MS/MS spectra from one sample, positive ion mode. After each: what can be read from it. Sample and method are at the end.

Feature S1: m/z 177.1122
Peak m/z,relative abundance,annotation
97.065,100,C6H9O+
141.091,74,C8H13O2+
141.055,9,
123.080,9,
142.095,7,
119.049,7,
95.086,7,C7H11+
98.068,7,
81.070,6,C6H9+
113.060,6,C6H9O2+
159.065,5,
128.951,5,
149.012,4,
146.961,3,
58.066,3,
125.003,2,
Call: Likely formula C8H16O4 ([M+H]+, ion C8H17O4+). It comes off at 0.7 min.
Ranked candidates for C8H16O4 [M+H]+: 18% CC(O)C1(O)CCC(O)OC1C (in silico); 4% 2,3-Dihydropyrenophorolic acid, CC(O)CCC(O)CCC(=O)O; 78% not listed

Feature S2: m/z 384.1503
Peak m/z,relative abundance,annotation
157.050,100,C7H9O4+
97.029,59,C5H5O2+
217.071,30,C9H13O6+
115.039,28,C5H7O3+
140.068,15,
85.029,8,C4H5O2+
73.029,7,C3H5O2+
158.054,5,
124.144,4,
131.088,4,
109.065,3,
Call: Likely formula C14H22O11 ([M+NH4]+, ion C14H26NO11+). Class: Organooxygen compounds. It comes off at 0.7 min.

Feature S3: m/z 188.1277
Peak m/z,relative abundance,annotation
123.080,100,
81.070,60,C6H9+
142.123,59,
95.086,53,C7H11+
153.091,43,C9H13O2+
95.049,41,C6H7O+
56.965,41,
109.065,40,C7H9O+
125.096,40,
55.935,39,
97.101,37,C7H13+
163.941,37,
151.076,37,
109.102,36,C8H13+
88.022,35,
99.044,32,C5H7O2+
111.080,32,C7H11O+
97.065,32,C6H9O+
119.975,32,
141.091,31,C8H13O2+
107.085,29,C8H11+
127.075,28,C7H11O2+
Call: Ion formula C9H18NO3+; adduct and structure open. It comes off at 0.7 min.

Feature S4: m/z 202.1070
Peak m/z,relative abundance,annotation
99.044,100,C5H7O2+
86.060,75,C4H8NO+
184.097,46,C9H14NO3+
109.065,44,C7H9O+
185.081,36,C9H13O4+
121.065,35,C8H9O+
167.070,33,C9H11O3+
139.075,33,C8H11O2+
125.060,28,C7H9O2+
149.060,27,C9H9O2+
166.086,22,C9H12NO2+
143.070,22,C7H11O3+
104.071,22,C4H10NO2+
98.060,21,C5H8NO+
155.107,20,
95.049,20,C6H7O+
155.070,19,C8H11O3+
127.075,18,C7H11O2+
85.029,16,C4H5O2+
97.065,15,C6H9O+
71.049,15,C4H7O+
101.023,15,C4H5O3+
Call: Ion formula C9H16NO4+; adduct and structure open. It comes off at 0.8 min.

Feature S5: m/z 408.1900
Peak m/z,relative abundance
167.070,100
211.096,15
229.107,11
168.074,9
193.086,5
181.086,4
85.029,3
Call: Unassigned. It comes off at 0.9 min.

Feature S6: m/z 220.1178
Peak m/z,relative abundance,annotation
185.081,100,C9H13O4+
139.075,71,C8H11O2+
167.070,68,C9H11O3+
90.977,46,
125.060,37,C7H9O2+
141.055,29,C7H9O3+
203.091,21,C9H15O5+
203.022,18,
121.065,17,C8H9O+
87.044,16,C4H7O2+
149.060,14,C9H9O2+
111.080,14,C7H11O+
157.086,13,C8H13O3+
69.070,13,C5H9+
143.070,13,C7H11O3+
93.070,11,C7H9+
186.084,11,
185.012,9,
109.065,9,C7H9O+
97.065,9,C6H9O+
95.049,9,C6H7O+
56.965,8,
Call: Likely formula C9H14O5 ([M+NH4]+, ion C9H18NO5+). It comes off at 0.9 min.

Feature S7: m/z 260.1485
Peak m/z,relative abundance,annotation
74.097,100,
215.059,73,
233.070,55,
95.049,54,C6H7O+
117.055,47,C5H9O3+
125.060,46,C7H9O2+
99.044,39,C5H7O2+
84.960,22,
123.080,21,
57.070,21,C4H9+
143.070,21,C7H11O3+
81.070,20,C6H9+
183.102,18,C10H15O3+
113.060,16,C6H9O2+
151.076,16,C9H11O2+
153.091,16,C9H13O2+
57.034,16,C3H5O+
95.085,16,C7H11+
189.043,15,
237.909,15,
171.033,14,
165.091,14,C10H13O2+
Call: Ion formula C12H22NO5+; adduct and structure open. It comes off at 0.9 min.

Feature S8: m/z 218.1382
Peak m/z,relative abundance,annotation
172.133,100,C9H18NO2+
189.043,26,
87.044,16,C4H7O2+
104.071,14,C4H10NO2+
194.944,14,
155.070,13,C8H11O3+
173.136,12,
98.096,11,C6H12N+
207.054,11,
171.033,10,
69.070,9,C5H9+
111.081,8,C7H11O+
111.044,7,C6H7O2+
144.102,7,C7H14NO2+
56.965,7,
85.028,6,C4H5O2+
99.044,6,C5H7O2+
95.049,6,C6H7O+
149.012,6,
97.065,5,C6H9O+
95.086,5,C7H11+
173.081,5,C8H13O4+
Call: Ion formula C10H20NO4+; adduct and structure open. It comes off at 0.9 min.

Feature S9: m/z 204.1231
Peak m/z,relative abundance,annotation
141.091,100,C8H13O2+
169.086,89,C9H13O3+
187.097,42,C9H15O4+
109.065,35,C7H9O+
81.070,33,C6H9+
127.075,30,C7H11O2+
99.080,20,C6H11O+
123.080,17,
151.075,14,C9H11O2+
142.094,10,
170.089,10,
125.060,10,C7H9O2+
95.086,8,C7H11+
139.075,7,C8H11O2+
97.065,6,C6H9O+
167.070,6,
186.085,5,
121.065,5,C8H9O+
188.100,5,
111.044,5,C6H7O2+
168.074,4,
126.063,4,
Call: Likely formula C9H14O4 ([M+NH4]+, ion C9H18NO4+). It comes off at 0.9 min.

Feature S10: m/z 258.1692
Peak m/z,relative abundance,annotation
258.169,100,C13H24NO4+ precursor
58.066,77,C3H8N+
123.117,30,C9H15+
117.055,9,C5H9O3+
81.070,9,C6H9+
125.060,6,C7H9O2+
84.081,5,C5H10N+
95.049,5,C6H7O+
97.065,5,C6H9O+
189.044,5,
109.065,5,C7H9O+
124.120,5,
143.070,4,C7H11O3+
74.097,4,C4H12N+
140.143,4,C9H18N+
99.044,4,C5H7O2+
107.085,3,C8H11+
121.064,3,C8H9O+
59.069,3,
231.054,3,
123.081,3,
95.086,3,
Call: Ion formula C13H24NO4+; adduct and structure open. It comes off at 0.9 min.

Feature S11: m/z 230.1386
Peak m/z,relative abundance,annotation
167.070,100,C9H11O3+
130.123,27,
90.091,16,
168.074,15,
169.087,8,C9H13O3+
123.080,7,
85.065,7,C5H9O+
125.060,7,C7H9O2+
72.081,7,
167.107,7,C10H15O2+
99.044,7,C5H7O2+
97.065,7,C6H9O+
83.049,6,C5H7O+
183.101,6,C10H15O3+
81.070,6,C6H9+
111.044,5,C6H7O2+
95.086,5,C7H11+
93.070,5,C7H9+
195.101,5,C11H15O3+
149.096,5,C10H13O+
109.065,5,C7H9O+
193.086,5,
Call: Ion formula C11H20NO4+; adduct and structure open. It comes off at 1.0 min.

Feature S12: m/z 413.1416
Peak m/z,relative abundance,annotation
413.142,100,C17H26NaO10+ precursor
251.088,14,C11H16NaO5+
250.081,11,C11H15NaO5+•
140.068,5,
189.051,5,C9H10NaO3+
183.099,3,C8H16NaO3+
367.106,2,
185.042,2,C6H10NaO5+
252.092,1,
253.105,1,C11H18NaO5+
146.068,1,
273.001,1,
332.002,1,
Call: Likely formula C17H26O10 ([M+Na]+, ion C17H26NaO10+). It comes off at 1.0 min.
Ranked candidates for C17H26O10 [M+Na]+: 48% COc1cc(CC(O)CO)cc(OC)c1OC1OC(CO)C(O)C(O)C1O; 52% not listed

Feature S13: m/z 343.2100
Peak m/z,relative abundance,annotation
183.099,100,C8H16NaO3+
163.075,42,C10H11O2+
105.034,29,C7H5O+
184.102,7,
164.079,6,
Call: Ion formula C16H32NaO6+; adduct and structure open. It comes off at 1.0 min.

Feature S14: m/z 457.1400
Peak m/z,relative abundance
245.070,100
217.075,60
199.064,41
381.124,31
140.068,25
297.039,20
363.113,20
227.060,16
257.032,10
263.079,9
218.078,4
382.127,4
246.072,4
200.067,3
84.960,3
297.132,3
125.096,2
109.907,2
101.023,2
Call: No confident match or formula. It comes off at 1.0 min.

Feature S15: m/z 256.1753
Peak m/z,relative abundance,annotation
89.060,100,C4H9O2+ (piece *CCOCCO)
133.086,65,C6H13O3+ (piece *CCOCCOCCO)
239.149,65,C10H23O6+
240.152,9,
177.112,8,C8H17O4+ (piece *CCOCCOCCOCCO)
151.097,6,C6H15O4+ (piece *OCCOCCOCCO)
134.089,5,
90.063,5,
195.123,4,
239.128,3,
187.027,2,
232.929,2,
107.071,2,
Call: pentaethylene glycol, OCCOCCOCCOCCOCCO; C10H22O6, [M+NH4]+. No standard was run. Class: Organooxygen compounds. It comes off at 1.1 min.
Ranked candidates for C10H22O6 [M+NH4]+: 90% pentaethylene glycol, OCCOCCOCCOCCOCCO; 10% not listed

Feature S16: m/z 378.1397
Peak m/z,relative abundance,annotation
199.060,100,C9H11O5+
155.070,70,C8H11O3+
140.047,44,C7H8O3+•
123.044,15,C7H7O2+
85.029,11,C4H5O2+
200.063,11,
181.049,10,C9H9O4+
95.049,7,C6H7O+
156.074,6,
180.086,6,C6H14NO5+
145.049,5,C6H9O4+
141.050,2,
97.029,2,
Call: Glucosyringic acid, COc1cc(C(=O)O)cc(OC)c1OC1OC(CO)C(O)C(O)C1O or a close isomer (C15H20O10, [M+NH4]+). It comes off at 1.1 min.
Ranked candidates for C15H20O10 [M+NH4]+: 40% Glucosyringic acid, COc1cc(C(=O)O)cc(OC)c1OC1OC(CO)C(O)C(O)C1O; 12% Benzoic acid + 1O, 2MeO, O-Hex, COc1cc(C(=O)OC2OC(CO)C(O)C(O)C2O)cc(OC)c1O; 48% not listed

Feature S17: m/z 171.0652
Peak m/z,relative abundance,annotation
139.039,100,C7H7O3+
109.065,85,C7H9O+
107.049,71,C7H7O+
171.065,68,C8H11O4+ precursor
153.055,65,C8H9O3+
148.977,64,
111.044,59,C6H7O2+
125.060,57,C7H9O2+
135.044,47,C8H7O2+
89.071,43,
79.054,42,C6H7+
130.966,34,
81.070,30,C6H9+
72.045,26,
97.065,26,C6H9O+
55.055,20,C4H7+
83.086,19,C6H11+
153.091,19,
93.070,18,C7H9+
107.085,18,
125.096,17,
111.080,16,
Call: Ion formula C8H11O4+; adduct and structure open. It comes off at 1.1 min.

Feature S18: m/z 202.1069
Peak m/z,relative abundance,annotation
167.070,100,C9H11O3+
185.081,81,C9H13O4+
111.044,66,C6H7O2+
101.060,46,C5H9O2+
149.060,44,C9H9O2+
125.060,42,C7H9O2+
129.055,41,C6H9O3+
139.075,24,C8H11O2+
113.060,21,C6H9O2+
121.065,20,C8H9O+
83.049,19,C5H7O+
57.034,18,C3H5O+
55.055,16,C4H7+
99.044,16,C5H7O2+
95.049,15,C6H7O+
147.065,13,C6H11O4+
123.081,12,
71.049,12,C4H7O+
97.065,12,C6H9O+
202.107,11,C9H16NO4+ precursor
168.074,11,
95.085,10,C7H11+
Call: Ion formula C9H16NO4+; adduct and structure open. It comes off at 1.1 min.

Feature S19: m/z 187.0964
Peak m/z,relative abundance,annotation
123.080,100,
171.065,77,C8H11O4+
81.070,66,C6H9+
151.075,64,C9H11O2+
141.091,54,C8H13O2+
109.065,53,C7H9O+
163.940,43,
169.086,41,C9H13O3+
55.935,39,
95.086,39,C7H11+
181.951,34,
105.935,33,
119.975,28,
123.945,26,
128.951,26,
125.060,25,C7H9O2+
88.022,22,
127.075,22,C7H11O2+
126.063,22,
99.081,21,C6H11O+
90.948,20,
146.961,19,
Call: Ion formula C9H15O4+; adduct and structure open. Possibly formed in the source. It comes off at 1.1 min.

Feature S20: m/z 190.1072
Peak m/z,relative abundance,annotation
173.081,100,C8H13O4+
137.060,62,C8H9O2+
127.075,53,C7H11O2+
167.977,42,
155.070,32,C8H11O3+
69.070,23,C5H9+
139.982,23,
109.065,20,C7H9O+
81.070,13,C6H9+
116.966,13,
93.070,12,C7H9+
125.096,11,
56.965,10,
107.086,9,
97.065,9,C6H9O+
83.086,9,C6H11+
84.960,9,
105.963,8,
99.044,8,C5H7O2+
174.084,8,
111.044,8,C6H7O2+
138.063,7,
Call: Likely formula C8H12O4 ([M+NH4]+, ion C8H16NO4+). It comes off at 1.2 min.

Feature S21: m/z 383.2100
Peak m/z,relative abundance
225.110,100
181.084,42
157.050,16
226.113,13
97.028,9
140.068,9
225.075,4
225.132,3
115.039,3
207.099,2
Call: Unknown. It comes off at 1.2 min.

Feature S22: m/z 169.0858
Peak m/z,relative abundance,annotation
141.055,100,C7H9O3+
133.065,70,C9H9O+
151.075,63,C9H11O2+
123.080,60,
109.065,59,C7H9O+
95.086,42,C7H11+
109.028,37,C6H5O2+
105.070,37,C8H9+
125.060,36,C7H9O2+
81.070,33,C6H9+
169.086,29,C9H13O3+ precursor
55.055,23,C4H7+
111.044,20,C6H7O2+
101.060,19,C5H9O2+
95.049,18,C6H7O+
126.031,17,C6H6O3+•
84.960,16,
85.029,15,C4H5O2+
124.076,13,
83.049,11,C5H7O+
81.034,11,C5H5O+
97.065,11,C6H9O+
Call: Ion formula C9H13O3+; adduct and structure open. It comes off at 1.2 min.

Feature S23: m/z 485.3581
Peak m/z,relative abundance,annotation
102.091,100,C5H12NO+
485.358,69,C26H49N2O6+ precursor
184.170,49,C11H22NO+
302.196,9,C15H28NO5+
123.117,9,C9H15+
84.081,7,C5H10N+
202.107,7,C9H16NO4+
128.107,7,C7H14NO+
185.174,6,
385.270,6,C20H37N2O5+
140.068,6,
103.094,4,
162.076,3,
Call: Likely formula C26H48N2O6 ([M+H]+, ion C26H49N2O6+). It comes off at 1.3 min.
Ranked candidates for C26H48N2O6 [M+H]+: 49% CC1(C)CC(OC(=O)CCC(=O)OC2CC(C)(C)N(CCO)C(C)(C)C2)CC(C)(C)N1CCO; 5% CCON1C(C)(C)CC(OC(=O)CCC(=O)OC2CC(C)(C)N(OCC)C(C)(C)C2)CC1(C)C; 46% not listed

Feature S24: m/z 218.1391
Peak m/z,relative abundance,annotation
87.044,100,C4H7O2+
123.080,80,
194.944,73,
183.102,68,C10H15O3+
183.066,57,
155.070,54,C8H11O3+
85.029,51,C4H5O2+
86.060,45,
95.049,40,C6H7O+
165.090,40,C10H13O2+
95.086,37,C7H11+
173.081,35,C8H13O4+
97.065,35,C6H9O+
141.091,35,C8H13O2+
105.034,34,C7H5O+
125.059,33,C7H9O2+
83.049,32,C5H7O+
139.075,31,C8H11O2+
111.044,27,C6H7O2+
81.070,26,C6H9+
181.086,25,
62.982,25,
Call: Ion formula C10H20NO4+; adduct and structure open. It comes off at 1.3 min.

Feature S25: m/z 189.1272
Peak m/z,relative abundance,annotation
147.117,100,C11H15+
189.127,47,C13H17O+ precursor
171.117,39,C13H15+
173.081,22,
105.070,19,C8H9+
99.044,18,
145.101,17,C11H13+
156.093,16,C12H12+•
148.120,14,
137.060,13,
93.070,11,C7H9+
119.086,9,C9H11+
125.096,9,
155.070,9,
131.086,7,C10H11+
153.091,7,
127.075,7,
107.086,7,C8H11+
97.101,7,C7H13+
172.119,6,
111.081,6,C7H11O+
84.960,6,
Call: Ion formula C13H17O+; adduct and structure open. It comes off at 1.3 min.

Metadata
Species: Homo sapiens
Acquired on: Q Exactive
Time: day 3
Extract: ethanol-water (9:1)
Method: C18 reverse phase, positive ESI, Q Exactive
Material: arm skin swab
Keywords: SEED, untargeted metabolomics, fecal
Repository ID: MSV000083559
